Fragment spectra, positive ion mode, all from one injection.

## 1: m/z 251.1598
strong (>30%): 72.081 [C4H10N+] 198.112 [C10H16NO3+] 216.123 [C10H18NO4+] 251.160 [C10H23N2O5+ (precursor)]
medium (5-30%): 70.065 [C4H8N+] 84.081 [C5H10N+] 215.139 [C10H19N2O3+] 233.150 [C10H21N2O4+] 234.133 [C10H20NO5+]
weak (<5%): 89.107 [C4H13N2+] 114.893 149.011 222.921
-> Likely formula C10H22N2O5 ([M+H]+, ion C10H23N2O5+). Class: Organooxygen compounds. Confidence 0.99. RT = 14 s.
Candidates for C10H22N2O5 [M+H]+, with the chance of each: NCCCCNCC(=O)C(O)C(O)C(O)CO (in silico), p=0.05; NCCCCNC1C(O)OC(CO)C(O)C1O (in silico), p=0.04; NCCCCNCC1(O)OC(CO)C(O)C1O (in silico), p=0.04; NCCCCNC(C=O)C(O)C(O)C(O)CO (in silico), p=0.03; something else, p=0.84

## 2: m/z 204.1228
strong (>30%): 72.081 [C4H10N+] 84.081 [C5H10N+] 144.102 [C7H14NO2+] 186.112 [C9H16NO3+] 204.123 [C9H18NO4+ (precursor)]
medium (5-30%): 70.065 [C4H8N+] 90.977 113.107 114.091 [C6H12NO+] 116.070 [C5H10NO2+] 126.092 [C7H12NO+] 130.086 [C6H12NO2+] 144.066 [C6H10NO3+] 156.974 157.975 158.081 [C7H12NO3+] 158.973 168.102 [C9H14NO2+] 175.986 179.990 180.992 181.988 185.970 186.058 186.076 186.967 187.116 199.002
-> Composition C9H18NO4+; not identified further. Confidence 0.98. RT = 15 s

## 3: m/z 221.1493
strong (>30%): 72.081 [C4H10N+]
medium (5-30%): 70.065 [C4H8N+] 84.081 [C5H10N+] 144.102 [C7H14NO2+] 168.102 [C9H14NO2+] 185.128 [C9H17N2O2+] 186.112 [C9H16NO3+] 203.139 [C9H19N2O3+] 204.123 [C9H18NO4+] 221.150 [C9H21N2O4+ (precursor)]
-> Likely formula C9H20N2O4 ([M+H]+, ion C9H21N2O4+). Class: Organooxygen compounds. Confidence 0.99. RT = 15 s.
Candidates for C9H20N2O4 [M+H]+, with the chance of each: NCCCCNCC(=O)C(O)C(O)CO (in silico), p=0.18; 2-(4-aminobutylamino)oxane-3,4,5-triol, NCCCCNC1OCC(O)C(O)C1O, p=0.07; something else, p=0.75

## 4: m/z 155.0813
strong (>30%): 95.060 [C5H7N2+] 137.071 [C7H9N2O+] 155.081 [C7H11N2O2+ (precursor)]
medium (5-30%): 109.076 [C6H9N2+] 110.071
weak (<5%): 112.039 138.074
-> Likely formula C7H10N2O2 ([M+H]+, ion C7H11N2O2+). Confidence 0.99. RT = 17 s.
Candidates for C7H10N2O2 [M+H]+, with the chance of each: 3-(1-methylimidazol-4-yl)propanoic acid, Cn1cnc(CCC(=O)O)c1, p=0.10; something else, p=0.90

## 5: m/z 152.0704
strong (>30%): 134.060 [C8H8NO+] 152.071 [C8H10NO2+ (precursor)]
medium (5-30%): 106.065 [C7H8N+] 110.035 124.076 [C7H10NO+]
weak (<5%): 96.081 107.060 128.045 135.030 135.063
-> Composition C8H10NO2+; not identified further. Confidence 1.00. RT = 18 s

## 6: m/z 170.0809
strong (>30%): 152.071 [C8H10NO2+]
medium (5-30%): 134.060 [C8H8NO+] 153.074 170.081 [C8H12NO3+ (precursor)]
weak (<5%): 108.044 [C6H6NO+] 126.055
-> Likely formula C8H11NO3 ([M+H]+, ion C8H12NO3+). Class: Pyridines and derivatives. Confidence 1.00. RT = 19 s.
Candidates for C8H11NO3 [M+H]+, with the chance of each: pyridoxine, Cc1ncc(CO)c(CO)c1O, p=0.40; something else, p=0.60

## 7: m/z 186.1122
strong (>30%): 186.112 [C9H16NO3+ (precursor)]
medium (5-30%): 70.065 [C4H8N+] 84.081 [C5H10N+] 116.071 [C5H10NO2+] 126.091 [C7H12NO+] 128.070 [C6H10NO2+] 138.055 [C7H8NO2+] 140.071 [C7H10NO2+] 140.107 [C8H14NO+] 142.086 [C7H12NO2+] 168.065 168.102 [C9H14NO2+]
weak (<5%): 72.081 [C4H10N+] 82.065 [C5H8N+] 114.091 [C6H12NO+] 122.060 [C7H8NO+] 124.076 [C7H10NO+] 125.071 126.055 [C6H8NO2+] 127.123 139.086 141.102 150.054 157.975 158.972 170.117 172.952 175.986
-> Composition C9H16NO3+; not identified further. Confidence 1.00. RT = 19 s

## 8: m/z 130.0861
strong (>30%): 70.065 [C4H8N+] 84.044 [C4H6NO+] 84.081 [C5H10N+] 130.086 [C6H12NO2+ (precursor)]
weak (<5%): 56.050 98.984
-> Composition C6H12NO2+; not identified further. Class: Carboxylic acids and derivatives. Confidence 1.00. RT = 20 s

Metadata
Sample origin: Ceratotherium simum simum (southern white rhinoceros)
MS platform: Q Exactive
Preparation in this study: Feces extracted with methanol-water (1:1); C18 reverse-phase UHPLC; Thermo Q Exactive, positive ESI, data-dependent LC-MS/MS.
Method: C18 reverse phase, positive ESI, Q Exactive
Sex: female
Health: healthy
Setting: zoo
Extract: methanol-water (1:1)
Material: feces
Latitude and longitude as deposited: 32.88 N, 117.23 W
Study: SD Zoo - Rhino fecal samples 2019
